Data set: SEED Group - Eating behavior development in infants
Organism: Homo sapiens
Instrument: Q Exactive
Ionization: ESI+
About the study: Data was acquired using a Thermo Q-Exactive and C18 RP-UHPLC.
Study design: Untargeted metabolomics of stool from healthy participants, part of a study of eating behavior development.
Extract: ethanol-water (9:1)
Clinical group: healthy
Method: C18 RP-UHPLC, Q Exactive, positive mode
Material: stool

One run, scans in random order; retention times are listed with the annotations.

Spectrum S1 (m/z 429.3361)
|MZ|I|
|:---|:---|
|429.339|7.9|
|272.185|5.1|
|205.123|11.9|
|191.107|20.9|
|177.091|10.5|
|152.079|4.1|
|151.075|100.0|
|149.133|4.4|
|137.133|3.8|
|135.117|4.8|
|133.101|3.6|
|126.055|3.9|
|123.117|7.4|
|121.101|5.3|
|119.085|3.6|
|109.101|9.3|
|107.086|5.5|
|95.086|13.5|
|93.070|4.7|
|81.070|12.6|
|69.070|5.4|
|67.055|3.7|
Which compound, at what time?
Peaks explained: 205.123 C13H17O2+, 191.107 C12H15O2+, 177.091 C11H13O2+, 151.075 C9H11O2+, 95.086 C7H11+, 81.070 C6H9+. Ion formula C28H45O3+; adduct and structure open. Likely class: Prenol lipids. (p = 0.99). Eluted at 5.4 min.
Ranked candidates: 13'-Carboxy-gamma-tocopherol, Cc1c(O)cc2c(c1C)OC(C)(CCCC(C)CCCC(C)CCCC(C)C(=O)O)CC2 as [M+H-H2O]+: 0.14 | CC(C)=CCCC(C)=CCCC(C)=CCCC(C)(O)CCc1cc(O)c(C)c(C)c1O as [M+H]+: 0.05 | CC(C)=CCCC(C)=CCCC(C)=CCCC(C)(O)CCc1c(C)c(O)cc(C)c1O as [M+H]+: 0.04 | none of these: 0.77

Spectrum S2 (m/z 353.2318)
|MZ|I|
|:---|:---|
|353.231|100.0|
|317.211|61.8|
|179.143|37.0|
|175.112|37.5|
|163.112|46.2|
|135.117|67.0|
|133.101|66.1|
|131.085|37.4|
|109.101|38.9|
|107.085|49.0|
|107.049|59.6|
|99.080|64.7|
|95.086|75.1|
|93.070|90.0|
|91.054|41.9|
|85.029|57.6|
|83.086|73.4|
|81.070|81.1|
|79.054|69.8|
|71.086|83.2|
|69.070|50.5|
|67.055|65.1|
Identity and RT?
Fragment formulas: 95.086 C7H11+, 93.070 C7H9+, 83.086 C6H11+, 81.070 C6H9+, 79.054 C6H7+, 71.086 C5H11+. Ion C20H33O5+, likely [M+H]+ of C20H32O5; structure open. (p = 0.82). Eluted at 5.4 min.
Ranked candidates for C20H32O5 [M+H]+: CCCCCC(O)C1CC(C=CC=CCC=CCCCC(=O)O)OO1: 0.06 | none of these: 0.94

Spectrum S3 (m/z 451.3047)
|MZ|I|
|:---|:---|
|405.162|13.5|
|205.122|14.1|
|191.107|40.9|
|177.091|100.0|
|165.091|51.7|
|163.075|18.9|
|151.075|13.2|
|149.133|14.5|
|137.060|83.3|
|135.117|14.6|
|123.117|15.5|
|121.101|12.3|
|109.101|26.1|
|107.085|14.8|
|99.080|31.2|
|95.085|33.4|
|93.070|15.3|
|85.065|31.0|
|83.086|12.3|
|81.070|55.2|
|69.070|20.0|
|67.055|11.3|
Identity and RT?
Assigned ions: 177.091 C11H13O2+, 137.060 C8H9O2+. Ion formula probably C26H43O6+. (p = 0.74). Eluted at 5.6 min.

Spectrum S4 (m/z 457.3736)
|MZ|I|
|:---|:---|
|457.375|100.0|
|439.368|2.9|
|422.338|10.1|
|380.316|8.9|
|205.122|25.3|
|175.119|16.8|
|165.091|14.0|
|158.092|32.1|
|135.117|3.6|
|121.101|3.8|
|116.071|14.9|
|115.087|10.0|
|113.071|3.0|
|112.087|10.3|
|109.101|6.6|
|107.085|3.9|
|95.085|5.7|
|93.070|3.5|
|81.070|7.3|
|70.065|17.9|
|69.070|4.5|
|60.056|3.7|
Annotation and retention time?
Fragments: 205.122 C13H17O2+, 175.119 C6H15N4O2+, 165.091 C10H13O2+, 158.092 C6H12N3O2+, 116.071 C5H10NO2+, 70.065 C4H8N+. Ion C24H49N4O4+, likely [M+H]+ of C24H48N4O4; structure open. Likely class: Carboxylic acids and derivatives. (p = 0.97). Eluted at 5.7 min.
Ranked candidates for C24H48N4O4 [M+H]+: CCCCCCCCCCCCCCCC(O)CC(=O)NC(CCCNC(=N)N)C(=O)O (in silico): 0.08 | CCCCCCC(O)CCCCCCCCCCC(=O)NC(CCCNC(=N)N)C(=O)O (in silico): 0.07 | none of these: 0.85

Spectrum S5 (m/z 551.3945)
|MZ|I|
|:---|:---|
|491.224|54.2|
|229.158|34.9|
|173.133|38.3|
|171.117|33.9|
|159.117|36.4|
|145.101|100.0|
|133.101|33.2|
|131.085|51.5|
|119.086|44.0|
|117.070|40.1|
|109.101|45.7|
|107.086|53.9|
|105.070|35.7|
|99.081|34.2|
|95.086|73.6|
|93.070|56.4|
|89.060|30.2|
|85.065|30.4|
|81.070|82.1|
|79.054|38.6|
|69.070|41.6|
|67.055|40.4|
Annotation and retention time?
Peaks explained: 145.101 C11H13+, 95.086 C7H11+, 81.070 C6H9+. Ion C32H55O7+, likely [M+H]+ of C32H54O7; structure open. (p = 0.77). Eluted at 5.3 min.

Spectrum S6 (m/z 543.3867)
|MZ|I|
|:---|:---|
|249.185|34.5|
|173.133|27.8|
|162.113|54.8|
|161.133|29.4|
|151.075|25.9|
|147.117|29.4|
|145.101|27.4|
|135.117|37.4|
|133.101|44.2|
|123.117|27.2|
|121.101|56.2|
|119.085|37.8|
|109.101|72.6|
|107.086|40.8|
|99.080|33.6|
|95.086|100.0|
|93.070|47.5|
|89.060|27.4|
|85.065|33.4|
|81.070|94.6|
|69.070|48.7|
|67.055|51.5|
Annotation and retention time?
Main product ions: 95.086 C7H11+, 81.070 C6H9+. Level 4: C30H54O8 | [M+H]+. Eluted at 5.4 min.

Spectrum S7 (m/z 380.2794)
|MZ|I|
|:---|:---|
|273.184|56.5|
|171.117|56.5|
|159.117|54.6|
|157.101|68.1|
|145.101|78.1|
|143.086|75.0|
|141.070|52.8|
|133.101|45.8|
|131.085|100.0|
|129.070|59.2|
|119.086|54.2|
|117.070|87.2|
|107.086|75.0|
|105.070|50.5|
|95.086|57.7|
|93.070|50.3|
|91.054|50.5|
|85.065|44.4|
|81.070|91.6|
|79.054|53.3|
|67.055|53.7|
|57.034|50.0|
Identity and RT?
Assigned ions: 145.101 C11H13+, 131.085 C10H11+, 117.070 C9H9+, 81.070 C6H9+. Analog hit: 7-hydroxy-1,4a-dimethyl-9-oxo-7-propan-2-yl-2,3,4,4b,5,6,10,10a-octahydrophenanthrene-1-carboxylic acid | CC(C)C1(O)C=C2C(=O)CC3C(C)(C(=O)O)CCCC3(C)C2CC1 | [M+NH4]+ | delta +28.0313 | +C2H4. (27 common, 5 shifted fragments) Ion C22H38NO4+, neutral C22H34O4. The scaffold is a hypothesis. Eluted at 5.7 min.

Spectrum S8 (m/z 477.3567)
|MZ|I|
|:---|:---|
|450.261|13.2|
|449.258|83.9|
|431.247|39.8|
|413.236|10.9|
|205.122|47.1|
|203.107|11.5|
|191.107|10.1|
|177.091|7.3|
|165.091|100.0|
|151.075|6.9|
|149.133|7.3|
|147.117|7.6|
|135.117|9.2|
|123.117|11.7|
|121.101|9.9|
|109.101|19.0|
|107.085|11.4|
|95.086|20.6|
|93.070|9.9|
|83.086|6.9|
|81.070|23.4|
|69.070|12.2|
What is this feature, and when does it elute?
Fragments: 205.122 C13H17O2+, 165.091 C10H13O2+, 81.070 C6H9+. Ion C29H49O5+, likely [M+H]+ of C29H48O5; structure open. Likely class: Prenol lipids. (p = 0.93). Eluted at 5.6 min.

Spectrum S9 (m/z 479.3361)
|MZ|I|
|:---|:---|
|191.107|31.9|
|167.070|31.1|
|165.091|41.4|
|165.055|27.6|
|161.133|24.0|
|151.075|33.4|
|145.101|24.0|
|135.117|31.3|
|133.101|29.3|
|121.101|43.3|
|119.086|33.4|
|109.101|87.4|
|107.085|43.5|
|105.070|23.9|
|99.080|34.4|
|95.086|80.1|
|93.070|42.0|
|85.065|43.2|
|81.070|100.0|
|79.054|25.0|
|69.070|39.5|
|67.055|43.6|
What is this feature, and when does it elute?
Main product ions: 109.101 C8H13+, 81.070 C6H9+. Ion C28H47O6+, likely [M+H]+ of C28H46O6; structure open. (p = 0.80). Eluted at 5.2 min.

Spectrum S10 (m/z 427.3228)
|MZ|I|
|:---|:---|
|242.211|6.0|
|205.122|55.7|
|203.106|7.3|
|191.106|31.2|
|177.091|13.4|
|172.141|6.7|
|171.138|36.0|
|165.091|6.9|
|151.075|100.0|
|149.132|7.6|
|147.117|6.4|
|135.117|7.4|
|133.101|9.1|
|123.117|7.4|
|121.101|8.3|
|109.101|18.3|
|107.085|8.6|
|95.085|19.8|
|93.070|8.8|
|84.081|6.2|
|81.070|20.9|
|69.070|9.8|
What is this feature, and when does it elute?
Fragments: 205.122 C13H17O2+, 191.106 C12H15O2+, 171.138 C10H19O2+, 151.075 C9H11O2+. Ion formula C28H43O3+; adduct and structure open. Likely class: Prenol lipids. (p = 1.00). Eluted at 5.1 min.
Ranked candidates for C28H42O3 [M+H]+: 13'-Hydroxy-gamma-tocotrienol, CC(=CCCC(C)=CCCC(C)=CCCC1(C)CCc2cc(O)c(C)c(C)c2O1)CO: 0.19 | none of these: 0.81

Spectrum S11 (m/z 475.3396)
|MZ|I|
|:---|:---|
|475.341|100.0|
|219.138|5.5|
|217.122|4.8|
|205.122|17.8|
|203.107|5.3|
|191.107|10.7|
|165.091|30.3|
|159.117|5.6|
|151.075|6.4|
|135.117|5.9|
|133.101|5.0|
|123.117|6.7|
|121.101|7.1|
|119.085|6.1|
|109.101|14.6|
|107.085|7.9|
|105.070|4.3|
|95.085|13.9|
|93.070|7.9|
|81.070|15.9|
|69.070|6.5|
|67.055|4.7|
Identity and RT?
Ion C27H48NaO5+, likely [M+Na]+ of C27H48O5; structure open. This ion alone may not settle the call. (p = 0.91). Eluted at 5.0 min.

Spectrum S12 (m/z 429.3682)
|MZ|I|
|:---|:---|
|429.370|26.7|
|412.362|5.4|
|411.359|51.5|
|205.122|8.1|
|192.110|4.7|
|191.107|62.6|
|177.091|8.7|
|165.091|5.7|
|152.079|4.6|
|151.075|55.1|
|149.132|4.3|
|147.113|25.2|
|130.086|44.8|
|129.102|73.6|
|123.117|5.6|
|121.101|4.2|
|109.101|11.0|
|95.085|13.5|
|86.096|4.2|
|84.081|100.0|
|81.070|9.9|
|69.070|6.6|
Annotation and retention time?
Fragments: 129.102 C6H13N2O+, 84.081 C5H10N+. Ion C24H49N2O4+, likely [M+H]+ of C24H48N2O4; structure open. (p = 0.97). Eluted at 5.6 min.
Ranked candidates for C24H48N2O4 [M+H]+: 6-amino-2-(12-hydroxyoctadecanoylamino)hexanoic acid, CCCCCCC(O)CCCCCCCCCCC(=O)NC(CCCCN)C(=O)O: 0.24 | CCCCCCCCCCCCCCCC(O)CC(=O)NC(CCCCN)C(=O)O (in silico): 0.05 | none of these: 0.71

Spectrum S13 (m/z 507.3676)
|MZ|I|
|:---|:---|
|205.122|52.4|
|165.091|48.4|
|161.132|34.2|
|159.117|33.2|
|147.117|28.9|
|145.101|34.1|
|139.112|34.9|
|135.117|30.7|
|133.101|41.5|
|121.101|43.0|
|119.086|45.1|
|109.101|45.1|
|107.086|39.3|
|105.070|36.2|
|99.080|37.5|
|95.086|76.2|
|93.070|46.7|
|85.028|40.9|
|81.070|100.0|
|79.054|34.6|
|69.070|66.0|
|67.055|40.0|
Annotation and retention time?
Peaks explained: 205.122 C13H17O2+, 95.086 C7H11+, 81.070 C6H9+, 69.070 C5H9+. Ion formula C30H51O6+; adduct and structure open. (p = 1.00). Eluted at 5.4 min.

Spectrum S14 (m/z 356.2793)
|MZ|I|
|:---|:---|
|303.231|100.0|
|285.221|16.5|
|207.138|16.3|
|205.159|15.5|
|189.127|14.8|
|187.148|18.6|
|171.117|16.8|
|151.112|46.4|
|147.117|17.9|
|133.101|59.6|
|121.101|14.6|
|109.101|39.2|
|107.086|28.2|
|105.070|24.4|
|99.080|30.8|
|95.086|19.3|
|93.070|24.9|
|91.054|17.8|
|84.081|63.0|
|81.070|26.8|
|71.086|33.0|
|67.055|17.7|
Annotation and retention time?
Fragment formulas: 303.231 C20H31O2+, 151.112 C10H15O+, 133.101 C10H13+, 109.101 C8H13+, 99.080 C6H11O+, 71.086 C5H11+. Ion formula C20H38NO4+; adduct and structure open. (p = 1.00). Eluted at 5.7 min.

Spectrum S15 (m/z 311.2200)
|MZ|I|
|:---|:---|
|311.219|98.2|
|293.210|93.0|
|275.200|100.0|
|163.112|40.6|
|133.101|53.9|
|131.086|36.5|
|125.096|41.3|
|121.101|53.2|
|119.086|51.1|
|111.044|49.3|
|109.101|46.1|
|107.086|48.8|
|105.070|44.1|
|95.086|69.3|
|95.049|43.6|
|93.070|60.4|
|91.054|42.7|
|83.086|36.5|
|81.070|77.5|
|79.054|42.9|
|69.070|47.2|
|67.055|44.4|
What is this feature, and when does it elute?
Losses: H2O (water) to 293.210, H4O2 (two waters) to 275.200. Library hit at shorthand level: FA 18:2;O3 | C18H32O5 | [M+H-H2O]+. Only the carbons, unsaturation and extra oxygens of the chain are known. Compound class: fatty acid. Eluted at 5.4 min.

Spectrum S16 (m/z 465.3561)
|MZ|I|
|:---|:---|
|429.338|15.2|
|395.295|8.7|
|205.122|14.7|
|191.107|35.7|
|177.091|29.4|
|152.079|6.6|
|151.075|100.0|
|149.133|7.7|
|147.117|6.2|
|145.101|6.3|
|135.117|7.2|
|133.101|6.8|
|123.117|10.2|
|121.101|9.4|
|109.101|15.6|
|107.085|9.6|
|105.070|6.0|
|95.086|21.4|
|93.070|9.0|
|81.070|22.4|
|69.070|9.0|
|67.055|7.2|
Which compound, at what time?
Fragments: 191.107 C12H15O2+, 177.091 C11H13O2+, 151.075 C9H11O2+, 81.070 C6H9+. Ion C28H49O5+, likely [M+H]+ of C28H48O5; structure open. Likely class: Prenol lipids. (p = 0.90). Eluted at 5.4 min.
Ranked candidates for C28H48O5 [M+H]+: Cc1c(O)cc2c(c1C)OC(C)(CCCC(C)CCCC(C)(O)CCC(O)C(C)(C)O)CC2 (in silico): 0.13 | none of these: 0.87

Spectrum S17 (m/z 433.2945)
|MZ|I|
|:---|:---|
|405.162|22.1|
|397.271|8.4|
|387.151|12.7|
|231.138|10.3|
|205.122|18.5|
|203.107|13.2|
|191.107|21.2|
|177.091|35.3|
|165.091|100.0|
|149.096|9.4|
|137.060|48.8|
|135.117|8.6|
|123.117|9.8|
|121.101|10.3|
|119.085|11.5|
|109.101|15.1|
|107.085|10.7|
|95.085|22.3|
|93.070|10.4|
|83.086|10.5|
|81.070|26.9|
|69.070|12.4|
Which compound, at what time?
Peaks explained: 191.107 C12H15O2+, 177.091 C11H13O2+, 165.091 C10H13O2+, 137.060 C8H9O2+, 95.085 C7H11+, 81.070 C6H9+. Ion formula C26H41O5+; adduct and structure open. (p = 0.99). Eluted at 5.6 min.

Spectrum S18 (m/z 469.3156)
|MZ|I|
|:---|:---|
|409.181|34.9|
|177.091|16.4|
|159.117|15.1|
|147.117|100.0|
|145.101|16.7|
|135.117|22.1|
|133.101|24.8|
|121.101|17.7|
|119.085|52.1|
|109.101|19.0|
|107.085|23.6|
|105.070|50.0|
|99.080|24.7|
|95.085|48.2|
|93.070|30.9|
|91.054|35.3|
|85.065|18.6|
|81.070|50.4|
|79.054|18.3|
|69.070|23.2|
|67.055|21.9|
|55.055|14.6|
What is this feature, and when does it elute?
Ion formula probably C26H45O7+. This ion alone may not settle the call. (p = 0.62). Eluted at 5.1 min.

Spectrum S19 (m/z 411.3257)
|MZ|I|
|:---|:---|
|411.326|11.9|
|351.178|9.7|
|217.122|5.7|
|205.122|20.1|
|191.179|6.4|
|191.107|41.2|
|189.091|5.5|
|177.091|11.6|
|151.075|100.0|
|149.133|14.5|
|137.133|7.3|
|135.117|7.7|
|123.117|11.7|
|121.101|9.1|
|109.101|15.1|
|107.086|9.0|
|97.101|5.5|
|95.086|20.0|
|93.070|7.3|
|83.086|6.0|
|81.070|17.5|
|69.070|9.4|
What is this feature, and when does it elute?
Main product ions: 191.107 C12H15O2+, 151.075 C9H11O2+. Ion formula C28H43O2+; adduct and structure open. Likely class: Prenol lipids. (p = 0.99). Eluted at 5.8 min.
Ranked candidates for C28H42O2 [M+H]+: beta-Tocotrienol, CC(C)=CCCC(C)=CCCC(C)=CCCC1(C)CCc2c(C)c(O)cc(C)c2O1: 0.30 | CC(=CCCC(C)=CCCC1(C)CCc2cc(O)c(C)c(C)c2O1)CC=CC(C)C: 0.18 | CC(C)=CCCC(C)=CCCC(C)=CCCC1(C)CCc2c(cc(C)c(O)c2C)O1: 0.06 | CC(C)=CCCC(C)=CCCC(C)=CCCC1(C)COc2c(cc(O)c(C)c2C)C1: 0.04 | none of these: 0.42
